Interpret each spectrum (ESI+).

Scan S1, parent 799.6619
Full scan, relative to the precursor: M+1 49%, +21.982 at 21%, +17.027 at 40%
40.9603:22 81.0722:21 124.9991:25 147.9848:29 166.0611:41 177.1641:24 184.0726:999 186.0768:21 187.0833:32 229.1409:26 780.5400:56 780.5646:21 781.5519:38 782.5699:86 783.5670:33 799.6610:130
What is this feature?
sphingomyelin; SM 41:2;O2; C46H91N2O6P; [M+H]+. Retention time: 15.4 min. CE 20.

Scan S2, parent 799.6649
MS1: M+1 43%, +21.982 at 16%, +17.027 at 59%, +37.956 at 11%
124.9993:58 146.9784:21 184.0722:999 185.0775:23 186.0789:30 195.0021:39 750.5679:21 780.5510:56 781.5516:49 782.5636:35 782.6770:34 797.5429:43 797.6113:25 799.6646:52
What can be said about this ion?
Lipid SM 41:2;O2 (C46H91N2O6P, [M+H]+); chains and positions are not fixed. Retention time: 15.4 min. CE 20.

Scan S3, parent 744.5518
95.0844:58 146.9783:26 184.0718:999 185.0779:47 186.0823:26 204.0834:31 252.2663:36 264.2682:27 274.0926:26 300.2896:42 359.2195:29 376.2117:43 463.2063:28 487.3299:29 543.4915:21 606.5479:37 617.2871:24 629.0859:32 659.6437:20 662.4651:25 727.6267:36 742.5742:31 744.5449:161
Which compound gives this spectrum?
Ion C41H79NO8P+, likely [M+H]+ of C41H78NO8P; structure open. Class: Glycerophospholipids. Retention time: 15.4 min. CE 20.

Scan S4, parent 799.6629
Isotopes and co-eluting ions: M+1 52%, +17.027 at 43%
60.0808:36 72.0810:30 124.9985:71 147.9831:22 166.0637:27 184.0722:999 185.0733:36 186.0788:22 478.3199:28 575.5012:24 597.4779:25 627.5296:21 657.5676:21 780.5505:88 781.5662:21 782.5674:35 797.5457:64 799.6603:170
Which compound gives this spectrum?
Level 3: SM 41:2;O2 | C46H91N2O6P | [M+H]+. Retention time: 15.5 min. CE 20.

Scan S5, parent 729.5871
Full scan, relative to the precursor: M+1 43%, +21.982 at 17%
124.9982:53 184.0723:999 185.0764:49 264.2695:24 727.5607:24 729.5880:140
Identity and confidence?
Lipid: SM 36:2;O2 (C41H81N2O6P, [M+H]+). Retention time: 15.5 min. CE 20.

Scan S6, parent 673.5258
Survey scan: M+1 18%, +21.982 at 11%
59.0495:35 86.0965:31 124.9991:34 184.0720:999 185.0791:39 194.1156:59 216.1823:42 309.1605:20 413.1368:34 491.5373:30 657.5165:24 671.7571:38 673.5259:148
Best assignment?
sphingomyelin; SM 32:2;O2; C37H73N2O6P; [M+H]+. Retention time: 15.5 min. CE 20.

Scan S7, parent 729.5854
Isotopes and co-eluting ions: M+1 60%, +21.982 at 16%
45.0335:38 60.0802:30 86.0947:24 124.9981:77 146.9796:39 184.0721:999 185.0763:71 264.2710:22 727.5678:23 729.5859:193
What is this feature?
Lipid SM 36:2;O2 (C41H81N2O6P, [M+H]+); chains and positions are not fixed. Retention time: 15.5 min. CE 20.

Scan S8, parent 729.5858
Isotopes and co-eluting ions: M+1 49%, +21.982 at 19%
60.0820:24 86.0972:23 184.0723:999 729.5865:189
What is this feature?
Level 3: SM 36:2;O2 | C41H81N2O6P | [M+H]+. Retention time: 15.5 min. CE 20.

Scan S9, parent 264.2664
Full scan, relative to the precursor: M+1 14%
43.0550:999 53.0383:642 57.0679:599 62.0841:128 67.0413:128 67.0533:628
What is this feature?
The ion is C18H34N+. Possibly formed in the source. Retention time: 15.5 min. CE 20.

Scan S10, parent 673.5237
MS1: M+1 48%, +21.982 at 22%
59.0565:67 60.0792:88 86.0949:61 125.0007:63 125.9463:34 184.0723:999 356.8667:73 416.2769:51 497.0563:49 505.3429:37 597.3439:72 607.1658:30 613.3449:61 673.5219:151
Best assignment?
Fragments are those of a sphingomyelin. Mass fits SM 32:2;O2, C37H73N2O6P, as [M+H]+. Retention time: 15.5 min. CE 20.

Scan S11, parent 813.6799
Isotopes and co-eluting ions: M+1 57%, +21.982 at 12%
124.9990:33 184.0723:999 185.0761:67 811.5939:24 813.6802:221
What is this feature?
SM 42:2;O2, C47H93N2O6P, [M+H]+; sphingomyelin by its class-specific fragments. Only the total of carbons and double bonds is known. Retention time: 15.5 min. CE 20.

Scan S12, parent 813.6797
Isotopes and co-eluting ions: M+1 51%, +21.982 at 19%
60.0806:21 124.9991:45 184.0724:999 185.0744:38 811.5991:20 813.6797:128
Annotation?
Lipid: SM 42:2;O2 (C47H93N2O6P, [M+H]+). Retention time: 15.6 min. CE 20.

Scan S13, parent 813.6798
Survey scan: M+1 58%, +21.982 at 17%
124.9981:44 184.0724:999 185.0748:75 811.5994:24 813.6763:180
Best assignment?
[M+H]+ of SM 42:2;O2, C47H93N2O6P (rule-based lipid annotation). Only the total of carbons and double bonds is known. Retention time: 15.6 min. CE 20.

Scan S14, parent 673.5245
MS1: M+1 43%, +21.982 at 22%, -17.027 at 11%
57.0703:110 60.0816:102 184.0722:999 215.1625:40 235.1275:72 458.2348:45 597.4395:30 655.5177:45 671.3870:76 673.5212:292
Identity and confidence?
Fragments are those of a sphingomyelin. Mass fits SM 32:2;O2, C37H73N2O6P, as [M+H]+. Retention time: 15.6 min. CE 20.

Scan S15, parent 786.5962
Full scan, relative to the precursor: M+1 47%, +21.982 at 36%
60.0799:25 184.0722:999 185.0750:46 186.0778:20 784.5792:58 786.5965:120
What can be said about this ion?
[M+H]+ of PC 36:2, C44H84NO8P (rule-based lipid annotation). Retention time: 15.6 min. CE 20.

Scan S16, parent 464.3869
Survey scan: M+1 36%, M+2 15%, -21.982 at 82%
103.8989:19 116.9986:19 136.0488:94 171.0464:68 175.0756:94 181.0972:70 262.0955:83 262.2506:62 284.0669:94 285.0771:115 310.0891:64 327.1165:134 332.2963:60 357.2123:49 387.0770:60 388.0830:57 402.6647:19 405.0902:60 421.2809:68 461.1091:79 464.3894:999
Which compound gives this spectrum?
Not annotated. Retention time: 15.6 min. CE 20.

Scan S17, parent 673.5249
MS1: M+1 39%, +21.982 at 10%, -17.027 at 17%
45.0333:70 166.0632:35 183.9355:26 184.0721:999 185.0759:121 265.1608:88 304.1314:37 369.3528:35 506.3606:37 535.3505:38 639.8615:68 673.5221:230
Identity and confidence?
SM 32:2;O2, C37H73N2O6P, [M+H]+; sphingomyelin by its class-specific fragments. Retention time: 15.6 min. CE 20.

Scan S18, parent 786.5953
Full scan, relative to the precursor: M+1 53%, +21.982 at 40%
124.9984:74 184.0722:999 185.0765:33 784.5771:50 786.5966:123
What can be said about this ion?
[M+H]+ of PC 36:2, C44H84NO8P (rule-based lipid annotation). Retention time: 15.6 min. CE 20.

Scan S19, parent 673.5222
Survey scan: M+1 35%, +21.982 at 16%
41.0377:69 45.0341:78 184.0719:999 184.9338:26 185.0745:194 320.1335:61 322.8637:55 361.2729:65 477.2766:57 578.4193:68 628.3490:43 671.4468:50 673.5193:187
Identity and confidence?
Lipid: SM 32:2;O2 (C37H73N2O6P, [M+H]+). Retention time: 15.6 min. CE 20.

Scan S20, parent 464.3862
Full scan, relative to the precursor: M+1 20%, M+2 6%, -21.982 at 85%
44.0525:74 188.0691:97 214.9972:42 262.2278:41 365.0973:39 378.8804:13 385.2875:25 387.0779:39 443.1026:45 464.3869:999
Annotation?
No confident match or formula. Retention time: 15.6 min. CE 20.

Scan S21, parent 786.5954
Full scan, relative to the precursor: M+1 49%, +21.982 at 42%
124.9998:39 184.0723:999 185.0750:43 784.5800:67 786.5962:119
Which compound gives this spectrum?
Level 3: PC 36:2 | C44H84NO8P | [M+H]+. Retention time: 15.6 min. CE 20.

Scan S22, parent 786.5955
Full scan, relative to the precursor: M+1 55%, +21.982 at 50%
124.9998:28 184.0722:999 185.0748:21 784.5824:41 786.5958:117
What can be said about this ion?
PC 36:2, C44H84NO8P, [M+H]+; phosphatidylcholine by its class-specific fragments. Retention time: 15.6 min. CE 20.

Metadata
Sample origin: Homo sapiens
MS platform: Bruker TIMS tof MS
Extract: FASP residue (concentrate)
Material: urine
Run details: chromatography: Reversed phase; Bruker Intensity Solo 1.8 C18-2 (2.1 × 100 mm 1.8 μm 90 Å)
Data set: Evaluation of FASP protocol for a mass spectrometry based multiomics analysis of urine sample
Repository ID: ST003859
